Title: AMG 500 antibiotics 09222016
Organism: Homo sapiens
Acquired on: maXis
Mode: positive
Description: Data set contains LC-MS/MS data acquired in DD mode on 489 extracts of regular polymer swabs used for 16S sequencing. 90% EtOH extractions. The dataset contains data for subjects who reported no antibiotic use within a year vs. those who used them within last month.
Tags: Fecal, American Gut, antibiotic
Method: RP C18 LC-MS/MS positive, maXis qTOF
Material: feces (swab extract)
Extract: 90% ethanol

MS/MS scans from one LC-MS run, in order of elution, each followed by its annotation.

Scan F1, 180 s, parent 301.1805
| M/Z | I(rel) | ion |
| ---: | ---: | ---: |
| 121.066 | 0.93 | C8H9O+ |
| 135.081 | 0.20 | C9H11O+ |
| 147.082 | 0.36 | C10H11O+ |
| 149.096 | 0.20 | C10H13O+ |
| 173.097 | 0.27 | C12H13O+ |
| 265.160 | 0.27 | C19H21O+ loss of 2 H2O |
| 283.169 | 1.00 | C19H23O2+ loss of H2O |
| 284.174 | 0.25 |  |
| 285.185 | 0.19 |  |
| 301.181 | 0.62 | precursor |
ID: Composition C19H25O3+; not identified further. Class: Steroids and steroid derivatives.

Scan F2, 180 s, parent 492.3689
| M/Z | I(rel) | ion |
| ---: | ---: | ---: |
| 100.077 | 0.03 |  |
| 128.071 | 0.20 | C6H10NO2+ |
| 147.119 | 0.03 |  |
| 161.133 | 0.04 | C12H17+ |
| 299.237 | 0.03 |  |
| 474.358 | 1.00 | C29H48NO4+ loss of H2O |
| 475.362 | 0.29 |  |
| 476.363 | 0.05 |  |
| 489.264 | 0.02 |  |
| 492.367 | 0.03 | precursor |
ID: C29H50NO5+; most likely C29H49NO5 as [M+H]+. No structure assigned. Class: Steroids and steroid derivatives.

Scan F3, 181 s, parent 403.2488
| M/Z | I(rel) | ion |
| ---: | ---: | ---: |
| 97.066 | 0.22 | C6H9O+ |
| 109.066 | 0.17 | C7H9O+ |
| 121.066 | 0.10 | C8H9O+ |
| 161.097 | 0.14 | C11H13O+ |
| 349.216 | 0.23 |  |
| 367.227 | 0.54 | C24H31O3+ loss of 2 H2O |
| 368.231 | 0.14 |  |
| 385.237 | 0.29 |  |
| 401.231 | 0.14 |  |
| 403.248 | 1.00 | precursor |
ID: C24H35O5+; most likely C24H34O5 as [M+H]+. No structure assigned.

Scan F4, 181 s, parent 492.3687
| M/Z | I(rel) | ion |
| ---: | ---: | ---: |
| 128.072 | 0.18 | C6H10NO2+ |
| 147.119 | 0.03 |  |
| 161.133 | 0.04 |  |
| 281.225 | 0.03 |  |
| 299.236 | 0.03 |  |
| 474.358 | 1.00 | C29H48NO4+ loss of H2O |
| 475.363 | 0.26 |  |
| 476.363 | 0.05 |  |
| 489.267 | 0.03 |  |
| 492.368 | 0.05 | precursor |
ID: C29H50NO5+; most likely C29H49NO5 as [M+H]+. No structure assigned. Class: Steroids and steroid derivatives.

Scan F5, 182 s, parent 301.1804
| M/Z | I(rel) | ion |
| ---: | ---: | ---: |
| 121.065 | 1.00 | C8H9O+ |
| 135.080 | 0.24 |  |
| 147.082 | 0.38 | C10H11O+ |
| 149.097 | 0.22 | C10H13O+ |
| 171.081 | 0.15 | C12H11O+ |
| 173.097 | 0.16 | C12H13O+ |
| 201.131 | 0.16 |  |
| 265.158 | 0.19 |  |
| 283.169 | 0.70 | C19H23O2+ loss of H2O |
| 301.183 | 0.28 | precursor |
ID: C19H25O3+; most likely C19H24O3 as [M+H]+. No structure assigned. Class: Steroids and steroid derivatives.
Possible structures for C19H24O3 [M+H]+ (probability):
CC12C=CC(=O)C=C1CCC1C2C(O)CC2(C)C(=O)CCC12, p=0.14
CC12C=CC(=O)CC1=CC(O)C1C2CCC2(C)C(=O)CCC12, p=0.04
CC12C=CC(=O)C=C1CCC1C2CC(O)C2(C)C(=O)CCC12, p=0.03
14-Hydroxyandrosta-1,4-diene-3,17-dione, CC12C=CC(=O)C=C1CCC1C2CCC2(C)C(=O)CCC12O, p=0.03
none of these, p=0.76

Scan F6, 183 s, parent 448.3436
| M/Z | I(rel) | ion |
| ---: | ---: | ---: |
| 128.072 | 0.17 | C6H10NO2+ |
| 161.134 | 0.16 | C12H17+ |
| 215.128 | 0.05 | C11H19O4+ |
| 255.210 | 0.06 |  |
| 273.224 | 0.07 | C19H29O+ |
| 413.298 | 0.05 |  |
| 428.317 | 0.08 |  |
| 430.332 | 1.00 | C27H44NO3+ loss of H2O |
| 431.335 | 0.28 |  |
| 448.344 | 0.25 | precursor |
ID: Composition C27H46NO4+; not identified further.

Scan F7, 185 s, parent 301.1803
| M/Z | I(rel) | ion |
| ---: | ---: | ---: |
| 121.066 | 1.00 | C8H9O+ |
| 131.087 | 0.18 | C10H11+ |
| 135.082 | 0.22 |  |
| 147.082 | 0.48 | C10H11O+ |
| 149.096 | 0.21 |  |
| 173.098 | 0.29 | C12H13O+ |
| 265.159 | 0.19 | C19H21O+ loss of 2 H2O |
| 283.171 | 0.78 | C19H23O2+ loss of H2O |
| 285.184 | 0.41 |  |
| 301.181 | 0.58 | precursor |
ID: C19H25O3+; most likely C19H24O3 as [M+H]+. No structure assigned. Class: Steroids and steroid derivatives.
Possible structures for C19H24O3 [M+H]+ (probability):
CC12C=CC(=O)C=C1CCC1C2C(O)CC2(C)C(=O)CCC12, p=0.14
CC12C=CC(=O)CC1=CC(O)C1C2CCC2(C)C(=O)CCC12, p=0.04
CC12C=CC(=O)C=C1CCC1C2CC(O)C2(C)C(=O)CCC12, p=0.03
14-Hydroxyandrosta-1,4-diene-3,17-dione, CC12C=CC(=O)C=C1CCC1C2CCC2(C)C(=O)CCC12O, p=0.03
none of these, p=0.76

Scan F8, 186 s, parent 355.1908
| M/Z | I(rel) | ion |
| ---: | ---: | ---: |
| 121.066 | 1.00 | C8H9O+ |
| 135.081 | 0.26 | C9H11O+ |
| 147.082 | 0.51 | C10H11O+ |
| 159.081 | 0.18 | C11H11O+ |
| 173.098 | 0.18 |  |
| 281.154 | 0.54 | C19H21O2+ loss of C3H6O2 |
| 291.175 | 0.17 | C21H23O+ loss of CH2O2 + H2O |
| 309.188 | 0.37 | C21H25O2+ loss of CH2O2 |
| 339.197 | 0.15 |  |
| 353.158 | 0.20 |  |
ID: Composition C22H27O4+; not identified further. Class: Steroids and steroid derivatives.

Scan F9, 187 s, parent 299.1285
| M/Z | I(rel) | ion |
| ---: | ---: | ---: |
| 107.050 | 1.00 | C7H7O+ |
| 108.053 | 0.09 |  |
| 121.065 | 0.28 | C8H9O+ |
| 133.065 | 0.86 | C9H9O+ |
| 145.066 | 0.23 | C10H9O+ |
| 159.080 | 0.11 | C11H11O+ |
| 263.110 | 0.18 |  |
| 281.118 | 0.21 | C18H17O3+ loss of H2O |
| 283.170 | 0.15 |  |
| 297.127 | 0.08 |  |
ID: Level 3: C18H18O4 | [M+H]+ | Enterolactone or isomer | O=C1OCC(Cc2cccc(O)c2)C1Cc1cccc(O)c1. Belongs to Furanoid lignans.

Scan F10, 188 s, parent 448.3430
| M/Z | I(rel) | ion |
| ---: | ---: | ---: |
| 100.077 | 0.03 |  |
| 128.072 | 0.24 | C6H10NO2+ |
| 161.134 | 0.11 | C12H17+ |
| 255.211 | 0.04 |  |
| 273.222 | 0.04 | C19H29O+ |
| 428.316 | 0.17 |  |
| 429.322 | 0.07 |  |
| 430.332 | 1.00 | C27H44NO3+ loss of H2O |
| 431.337 | 0.25 |  |
| 446.325 | 0.06 |  |
ID: Composition C27H46NO4+; not identified further.

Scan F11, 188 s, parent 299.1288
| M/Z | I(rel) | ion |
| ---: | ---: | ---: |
| 97.066 | 0.24 | C6H9O+ |
| 107.050 | 0.73 | C7H7O+ |
| 121.066 | 0.96 | C8H9O+ |
| 133.065 | 1.00 | C9H9O+ |
| 135.083 | 0.36 |  |
| 173.097 | 0.29 | C12H13O+ |
| 263.107 | 0.28 | C18H15O2+ loss of 2 H2O |
| 281.121 | 0.23 |  |
| 283.168 | 0.27 |  |
| 297.130 | 0.30 |  |
ID: Composition C18H19O4+; not identified further.
Possible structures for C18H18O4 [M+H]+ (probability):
Enterolactone, O=C1OCC(Cc2cccc(O)c2)C1Cc1cccc(O)c1, p=0.26
none of these, p=0.74

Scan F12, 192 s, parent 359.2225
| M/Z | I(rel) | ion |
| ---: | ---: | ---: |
| 97.066 | 0.21 | C6H9O+ |
| 109.065 | 0.19 | C7H9O+ |
| 121.065 | 0.59 | C8H9O+ |
| 147.081 | 0.16 | C10H11O+ |
| 173.097 | 0.22 | C12H13O+ |
| 295.206 | 0.18 | C21H27O+ loss of CH2O2 + H2O |
| 313.218 | 0.44 | C21H29O2+ loss of CH2O2 |
| 341.212 | 0.15 | C22H29O3+ loss of H2O |
| 357.209 | 0.27 |  |
| 359.222 | 1.00 | precursor |
ID: Composition C22H31O4+; not identified further. Class: Steroids and steroid derivatives.

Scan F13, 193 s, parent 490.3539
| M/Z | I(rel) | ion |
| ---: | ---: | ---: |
| 119.085 | 0.07 |  |
| 128.072 | 0.19 |  |
| 161.132 | 0.11 | C12H17+ |
| 171.119 | 0.10 |  |
| 410.305 | 0.09 |  |
| 472.343 | 1.00 | C29H46NO4+ loss of H2O |
| 473.351 | 0.22 | C29H47NO4+• |
| 474.359 | 0.07 |  |
| 487.286 | 0.07 |  |
| 490.350 | 0.06 | precursor |
ID: Composition C29H48NO5+; not identified further.

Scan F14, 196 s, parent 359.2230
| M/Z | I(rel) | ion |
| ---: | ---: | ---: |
| 97.066 | 0.19 | C6H9O+ |
| 109.065 | 0.15 | C7H9O+ |
| 121.066 | 0.10 | C8H9O+ |
| 123.081 | 0.07 | C8H11O+ |
| 267.174 | 0.08 |  |
| 295.206 | 0.18 | C21H27O+ loss of CH2O2 + H2O |
| 323.201 | 0.24 | C22H27O2+ loss of 2 H2O |
| 341.212 | 0.32 | C22H29O3+ loss of H2O |
| 342.216 | 0.08 |  |
| 359.223 | 1.00 | precursor |
ID: C22H31O4+; most likely C22H30O4 as [M+H]+. No structure assigned. Class: Steroids and steroid derivatives.

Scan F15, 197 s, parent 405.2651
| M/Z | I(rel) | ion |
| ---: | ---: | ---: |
| 93.072 | 0.24 |  |
| 145.102 | 0.29 | C11H13+ |
| 169.102 | 0.19 | C13H13+ |
| 323.237 | 0.31 |  |
| 327.234 | 0.19 | C22H31O2+ loss of C2H6O3 |
| 341.245 | 0.44 |  |
| 351.234 | 0.64 | C24H31O2+ loss of 3 H2O |
| 369.243 | 1.00 | C24H33O3+ loss of 2 H2O |
| 387.252 | 0.62 |  |
| 405.265 | 0.33 | precursor |
ID: Composition C24H37O5+; not identified further. Class: Steroids and steroid derivatives.
Possible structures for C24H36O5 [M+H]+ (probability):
3alpha,12alpha-Dihydroxy-6-oxo-5beta-chol-7-en-24-oic Acid, CC(CCC(=O)O)C1CCC2C3=CC(=O)C4CC(O)CCC4(C)C3CC(O)C21C, p=0.05
3alpha-Hydroxy-1,7-dioxo-5beta-cholan-24-oic Acid, CC(CCC(=O)O)C1CCC2C3C(=O)CC4CC(O)CC(=O)C4(C)C3CCC12C, p=0.03
3alpha,11-Dihydroxy-12-oxo-5beta-chol-9(11)-en-24-oic Acid, CC(CCC(=O)O)C1CCC2C3CCC4CC(O)CCC4(C)C3=C(O)C(=O)C12C, p=0.03
none of these, p=0.89

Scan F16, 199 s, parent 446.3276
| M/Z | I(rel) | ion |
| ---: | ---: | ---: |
| 128.071 | 0.09 | C6H10NO2+ |
| 156.102 | 0.12 | C8H14NO2+ |
| 161.134 | 0.28 | C12H17+ |
| 162.136 | 0.04 |  |
| 271.205 | 0.30 |  |
| 272.210 | 0.05 |  |
| 426.302 | 0.19 |  |
| 428.317 | 1.00 | C27H42NO3+ loss of H2O |
| 429.320 | 0.24 |  |
| 446.328 | 0.52 | precursor |
ID: Composition C27H44NO4+; not identified further. Class: Steroids and steroid derivatives.

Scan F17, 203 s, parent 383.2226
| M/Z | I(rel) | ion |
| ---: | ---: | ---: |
| 121.066 | 0.71 | C8H9O+ |
| 121.102 | 0.19 | C9H13+ |
| 135.081 | 0.29 | C9H11O+ |
| 145.102 | 0.21 | C11H13+ |
| 147.081 | 0.39 | C10H11O+ |
| 173.097 | 0.39 | C12H13O+ |
| 319.206 | 0.39 | C23H27O+ loss of CH2O2 + H2O |
| 337.217 | 1.00 | C23H29O2+ loss of CH2O2 |
| 338.219 | 0.27 |  |
| 381.191 | 0.25 |  |
ID: Composition C24H31O4+; not identified further. Class: Steroids and steroid derivatives.

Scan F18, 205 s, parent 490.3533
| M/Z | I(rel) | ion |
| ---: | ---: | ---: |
| 161.133 | 0.42 | C12H17+ |
| 255.211 | 0.16 | C19H27+ |
| 271.207 | 0.15 | C19H27O+ |
| 273.223 | 0.30 | C19H29O+ |
| 412.322 | 0.17 | C27H42NO2+ loss of C2H6O3 |
| 430.332 | 0.67 | C27H44NO3+ loss of C2H4O2 |
| 431.335 | 0.16 |  |
| 442.332 | 0.15 | C28H44NO3+ loss of CH4O2 |
| 488.334 | 0.13 |  |
| 490.353 | 1.00 | precursor |
ID: Composition C29H48NO5+; not identified further. Class: Steroids and steroid derivatives.

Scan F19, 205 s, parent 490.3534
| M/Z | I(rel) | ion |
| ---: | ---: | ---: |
| 121.066 | 0.09 | C8H9O+ |
| 161.133 | 0.36 | C12H17+ |
| 255.212 | 0.14 | C19H27+ |
| 273.221 | 0.26 |  |
| 412.322 | 0.19 | C27H42NO2+ loss of C2H6O3 |
| 430.332 | 0.60 | C27H44NO3+ loss of C2H4O2 |
| 431.335 | 0.14 |  |
| 442.331 | 0.08 | C28H44NO3+ loss of CH4O2 |
| 472.344 | 0.10 | C29H46NO4+ loss of H2O |
| 490.353 | 1.00 | precursor |
ID: C29H48NO5+; most likely C29H47NO5 as [M+H]+. No structure assigned. Class: Steroids and steroid derivatives.
Possible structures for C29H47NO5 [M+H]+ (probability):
CC(=O)OC1CC(CO)CNC12OC1CC3C4CCC5CC(O)CCC5(C)C4CCC3(C)C1C2C (in silico), p=0.15
CC(=O)OC1CCC2(C)C(CCC3C2CCC2(C)C3CC3OC4(NCC(CO)CC4O)C(C)C32)C1 (in silico), p=0.03
none of these, p=0.82

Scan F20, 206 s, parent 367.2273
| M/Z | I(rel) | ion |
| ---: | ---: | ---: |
| 121.066 | 0.92 | C8H9O+ |
| 135.082 | 0.26 | C9H11O+ |
| 147.080 | 0.29 |  |
| 161.134 | 0.13 |  |
| 163.111 | 0.12 |  |
| 173.097 | 0.45 | C12H13O+ |
| 183.079 | 0.14 |  |
| 321.219 | 0.15 |  |
| 349.219 | 0.21 | C24H29O2+ loss of H2O |
| 367.227 | 1.00 | precursor |
ID: Composition C24H31O3+; not identified further.
Possible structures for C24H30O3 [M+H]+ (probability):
C=CC(=O)CC(=O)C1CCC2C3CCC4=CC(=O)C=CC4(C)C3CCC12C, p=0.05
CCC#CCOC1CC2C(CCC3(C)C(=O)CCC23)C2(C)C=CC(=O)C=C12, p=0.04
C#CC1(OC(C)=O)CCC2C3CCc4cc(OC)ccc4C3C(C)CC21C, p=0.03
none of these, p=0.88

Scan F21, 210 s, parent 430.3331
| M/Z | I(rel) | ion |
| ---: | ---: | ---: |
| 84.081 | 0.06 | C5H10N+ |
| 112.076 | 0.12 | C6H10NO+ |
| 161.133 | 0.08 | C12H17+ |
| 162.133 | 0.03 |  |
| 271.209 | 0.05 |  |
| 394.308 | 0.04 |  |
| 412.322 | 1.00 | C27H42NO2+ loss of H2O |
| 413.324 | 0.22 |  |
| 414.331 | 0.04 |  |
| 430.333 | 0.15 | precursor |
ID: C27H44NO3+; most likely C27H43NO3 as [M+H]+. No structure assigned. Class: Steroids and steroid derivatives.

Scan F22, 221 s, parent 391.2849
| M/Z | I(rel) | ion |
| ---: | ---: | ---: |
| 215.180 | 0.14 | C16H23+ |
| 309.258 | 0.19 | C23H33+ loss of CH6O4 |
| 327.270 | 0.54 | C23H35O+ loss of CH2O2 + H2O |
| 328.273 | 0.14 |  |
| 337.253 | 0.27 | C24H33O+ loss of 3 H2O |
| 355.264 | 1.00 | C24H35O2+ loss of 2 H2O |
| 356.266 | 0.26 |  |
| 373.274 | 0.83 | C24H37O3+ loss of H2O |
| 374.277 | 0.21 |  |
| 389.270 | 0.17 |  |
ID: Composition C24H39O4+; not identified further.

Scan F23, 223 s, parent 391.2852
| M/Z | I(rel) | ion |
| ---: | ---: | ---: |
| 149.132 | 0.14 |  |
| 161.134 | 0.16 | C12H17+ |
| 215.180 | 0.14 | C16H23+ |
| 309.258 | 0.22 | C23H33+ loss of CH6O4 |
| 327.269 | 0.61 | C23H35O+ loss of CH2O2 + H2O |
| 337.254 | 0.28 | C24H33O+ loss of 3 H2O |
| 355.264 | 1.00 | C24H35O2+ loss of 2 H2O |
| 356.265 | 0.25 |  |
| 373.275 | 0.89 | C24H37O3+ loss of H2O |
| 374.278 | 0.27 |  |
ID: Formula C24H38O4, ion [M+H]+. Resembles 12-Ketolithocholic acid (C1CC2CC(O)CCC2(C)C2CC(=O)C3(C)C(C(C)CCC(=O)O)CCC3C12) but not peak for peak; possibly an isomer.

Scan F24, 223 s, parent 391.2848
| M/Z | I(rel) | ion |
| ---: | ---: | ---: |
| 79.056 | 0.31 |  |
| 93.072 | 0.27 |  |
| 131.086 | 0.28 | C10H11+ |
| 147.117 | 0.34 | C11H15+ |
| 149.135 | 0.34 |  |
| 327.268 | 0.77 | C23H35O+ loss of CH2O2 + H2O |
| 355.263 | 0.97 | C24H35O2+ loss of 2 H2O |
| 373.275 | 1.00 | C24H37O3+ loss of H2O |
| 389.269 | 0.30 |  |
| 391.282 | 0.27 | precursor |
ID: C24H39O4+; most likely C24H38O4 as [M+H]+. No structure assigned. Class: Steroids and steroid derivatives.
Possible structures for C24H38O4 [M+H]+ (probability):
12-Ketolithocholic acid, CC(CCC(=O)O)C1CCC2C3CCC4CC(O)CCC4(C)C3CC(=O)C12C, p=0.20
3beta-Hydroxy-11-oxo-5beta-cholan-24-oic Acid, CC(CCC(=O)O)C1CCC2C3CCC4CC(O)CCC4(C)C3C(=O)CC12C, p=0.06
3a,7k-chenodeoxy-cholic-acid, CC(CCC(=O)O)C1CCC2C3C(=O)CC4CC(O)CCC4(C)C3CCC12C, p=0.06
7beta-Hydroxy-12-oxo-5beta-cholan-24-oic Acid, CC(CCC(=O)O)C1CCC2C3C(O)CC4CCCCC4(C)C3CC(=O)C12C, p=0.03
none of these, p=0.65

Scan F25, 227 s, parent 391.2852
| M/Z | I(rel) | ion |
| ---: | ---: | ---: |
| 145.102 | 0.24 | C11H13+ |
| 149.133 | 0.21 | C11H17+ |
| 309.258 | 0.75 | C23H33+ loss of CH6O4 |
| 310.261 | 0.14 |  |
| 325.253 | 0.22 |  |
| 337.252 | 0.25 |  |
| 355.264 | 1.00 | C24H35O2+ loss of 2 H2O |
| 356.267 | 0.25 |  |
| 371.258 | 0.15 |  |
| 373.275 | 0.57 | C24H37O3+ loss of H2O |
ID: Level 3: C24H38O4 | [M+H]+ | 12-Ketolithocholic acid or isomer | CC(CCC(=O)O)C1CCC2C3CCC4CC(O)CCC4(C)C3CC(=O)C12C

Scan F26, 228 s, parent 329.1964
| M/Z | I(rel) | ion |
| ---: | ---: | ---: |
| 77.040 | 0.03 |  |
| 79.055 | 0.22 | C6H7+ |
| 91.055 | 0.06 | C7H7+ |
| 93.070 | 0.13 | C7H9+ |
| 107.087 | 0.34 | C8H11+ |
| 108.091 | 0.06 |  |
| 121.101 | 0.13 | C9H13+ |
| 149.132 | 1.00 | C11H17+ |
| 150.136 | 0.12 |  |
| 163.147 | 0.04 |  |
ID: Composition C17H29O6+; not identified further. Class: Carboxylic acids and derivatives. May be an in-source fragment.

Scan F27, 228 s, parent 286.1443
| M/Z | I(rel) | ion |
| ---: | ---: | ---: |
| 115.054 | 0.30 |  |
| 121.066 | 0.06 | C8H9O+ |
| 135.044 | 0.32 | C8H7O2+ |
| 143.050 | 0.21 | C10H7O+ |
| 159.042 | 0.06 |  |
| 171.044 | 0.18 | C11H7O2+ |
| 173.060 | 0.07 | C11H9O2+ |
| 201.055 | 0.65 | C12H9O3+ loss of C5H11N |
| 202.061 | 0.07 |  |
| 286.144 | 1.00 | precursor |
ID: Composition C17H20NO3+; not identified further. Class: Benzodioxoles.

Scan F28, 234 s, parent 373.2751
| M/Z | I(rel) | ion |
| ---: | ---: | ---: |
| 133.100 | 0.11 |  |
| 145.103 | 0.11 | C11H13+ |
| 147.118 | 0.15 | C11H15+ |
| 181.103 | 0.11 |  |
| 199.148 | 0.23 |  |
| 213.163 | 0.10 |  |
| 312.197 | 0.15 |  |
| 355.263 | 1.00 | C24H35O2+ loss of H2O |
| 356.268 | 0.18 |  |
| 373.275 | 0.31 | precursor |
ID: Composition C24H37O3+; not identified further. Class: Steroids and steroid derivatives.

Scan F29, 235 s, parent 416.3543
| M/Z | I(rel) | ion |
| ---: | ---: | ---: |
| 107.087 | 0.09 | C8H11+ |
| 119.087 | 1.00 | C9H11+ |
| 120.090 | 0.12 |  |
| 135.079 | 0.19 |  |
| 161.134 | 0.19 | C12H17+ |
| 255.214 | 0.14 |  |
| 273.222 | 0.10 | C19H29O+ |
| 397.311 | 0.18 |  |
| 414.340 | 0.14 |  |
| 416.354 | 0.96 | precursor |
ID: Composition C27H46NO2+; not identified further. Class: Steroids and steroid derivatives.

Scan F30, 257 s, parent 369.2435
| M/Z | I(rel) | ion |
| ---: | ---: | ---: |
| 121.066 | 1.00 | C8H9O+ |
| 122.069 | 0.09 |  |
| 135.082 | 0.10 | C9H11O+ |
| 135.118 | 0.12 | C10H15+ |
| 147.081 | 0.11 | C10H11O+ |
| 161.098 | 0.07 | C11H13O+ |
| 189.166 | 0.06 |  |
| 269.191 | 0.12 | C19H25O+ |
| 351.230 | 0.06 |  |
| 369.239 | 0.06 |  |
ID: C24H33O3+; most likely C24H32O3 as [M+H]+. No structure assigned. Class: Steroids and steroid derivatives.
Possible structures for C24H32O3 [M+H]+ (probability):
CC(C=CC(=O)O)C1CCC2C3CCC4=CC(=O)C=CC4(C)C3CCC12C, p=0.47
none of these, p=0.53

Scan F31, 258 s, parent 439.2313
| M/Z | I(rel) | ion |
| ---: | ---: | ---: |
| 121.102 | 0.08 | C9H13+ |
| 135.122 | 0.06 |  |
| 177.163 | 0.07 |  |
| 199.172 | 0.07 |  |
| 268.266 | 0.06 |  |
| 299.259 | 0.52 | C18H35O3+ |
| 300.261 | 0.08 |  |
| 379.210 | 0.37 | C19H32NaO6+ loss of C2H4O2 |
| 437.249 | 0.28 |  |
| 439.230 | 1.00 | precursor |
ID: C21H36NaO8+; most likely C21H36O8 as [M+Na]+. No structure assigned.

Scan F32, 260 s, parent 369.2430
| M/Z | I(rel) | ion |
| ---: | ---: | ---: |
| 81.072 | 0.05 |  |
| 121.066 | 1.00 | C8H9O+ |
| 135.120 | 0.10 |  |
| 147.081 | 0.11 | C10H11O+ |
| 161.096 | 0.07 | C11H13O+ |
| 173.098 | 0.07 | C12H13O+ |
| 187.110 | 0.11 |  |
| 189.166 | 0.12 |  |
| 269.189 | 0.15 |  |
| 369.243 | 0.08 | precursor |
ID: C24H33O3+; most likely C24H32O3 as [M+H]+. No structure assigned. Class: Steroids and steroid derivatives.
Possible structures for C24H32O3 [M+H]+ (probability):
CC(C=CC(=O)O)C1CCC2C3CCC4=CC(=O)C=CC4(C)C3CCC12C, p=0.47
none of these, p=0.53

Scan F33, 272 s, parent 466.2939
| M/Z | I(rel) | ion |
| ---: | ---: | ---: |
| 149.096 | 0.12 |  |
| 189.126 | 0.07 |  |
| 251.237 | 0.06 |  |
| 294.280 | 0.06 | C19H36NO+ |
| 325.275 | 1.00 | C20H37O3+ |
| 326.277 | 0.21 |  |
| 448.278 | 0.05 |  |
| 463.265 | 0.07 |  |
| 464.271 | 0.08 |  |
| 464.359 | 0.06 |  |
ID: [M+H]+ of LPE 17:1, C22H44NO7P (rule-based lipid annotation).

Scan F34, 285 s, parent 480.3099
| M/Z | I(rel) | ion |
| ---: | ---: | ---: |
| 98.985 | 0.03 |  |
| 155.011 | 0.04 |  |
| 216.063 | 0.05 | C5H15NO6P+ |
| 308.296 | 0.14 | C20H38NO+ |
| 309.298 | 0.04 |  |
| 339.290 | 1.00 | C21H39O3+ |
| 340.292 | 0.16 |  |
| 419.255 | 0.04 |  |
| 462.296 | 0.06 |  |
| 480.308 | 0.09 | precursor |
ID: lysophosphatidylethanolamine; LPE 18:1; C23H46NO7P; [M+H]+.

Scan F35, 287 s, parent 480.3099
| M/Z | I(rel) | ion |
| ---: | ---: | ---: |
| 81.072 | 0.04 |  |
| 89.061 | 0.08 | C4H9O2+ |
| 216.066 | 0.06 |  |
| 227.199 | 0.17 |  |
| 265.252 | 0.05 |  |
| 308.295 | 0.08 | C20H38NO+ |
| 339.290 | 1.00 | C21H39O3+ |
| 340.294 | 0.15 |  |
| 462.301 | 0.07 | C23H45NO6P+ loss of H2O |
| 480.308 | 0.11 | precursor |
ID: [M+H]+ of LPE 18:1, C23H46NO7P (rule-based lipid annotation).

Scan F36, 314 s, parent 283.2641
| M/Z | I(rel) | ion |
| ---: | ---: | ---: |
| 83.087 | 0.63 | C6H11+ |
| 85.103 | 0.41 | C6H13+ |
| 97.103 | 0.47 | C7H13+ |
| 121.102 | 0.43 | C9H13+ |
| 135.118 | 0.45 | C10H15+ |
| 139.113 | 0.46 | C9H15O+ |
| 149.133 | 0.48 | C11H17+ |
| 153.128 | 0.41 | C10H17O+ |
| 247.243 | 1.00 | C18H31+ loss of 2 H2O |
| 265.253 | 0.71 | C18H33O+ loss of H2O |
ID: Composition C18H35O2+; not identified further.

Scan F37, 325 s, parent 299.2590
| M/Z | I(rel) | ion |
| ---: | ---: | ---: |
| 81.071 | 0.26 |  |
| 83.087 | 0.29 | C6H11+ |
| 97.102 | 0.26 | C7H13+ |
| 111.118 | 0.26 | C8H15+ |
| 141.128 | 1.00 | C9H17O+ |
| 245.226 | 0.31 | C18H29+ loss of 3 H2O |
| 253.253 | 0.61 | C17H33O+ loss of CH2O2 |
| 263.237 | 0.33 | C18H31O+ loss of 2 H2O |
| 281.249 | 0.28 | C18H33O2+ loss of H2O |
| 299.259 | 0.85 | precursor |
ID: Composition C18H35O3+; not identified further. Class: Fatty Acyls.

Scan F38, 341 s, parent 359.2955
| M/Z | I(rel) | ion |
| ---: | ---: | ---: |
| 81.070 | 0.11 | C6H9+ |
| 85.067 | 0.12 |  |
| 95.088 | 0.28 |  |
| 122.105 | 0.12 |  |
| 147.120 | 0.14 |  |
| 255.234 | 0.55 | C16H31O2+ |
| 341.286 | 1.00 | C24H37O+ loss of H2O |
| 342.290 | 0.24 |  |
| 357.277 | 0.12 |  |
| 359.295 | 0.40 | precursor |
ID: Composition C24H39O2+; not identified further.
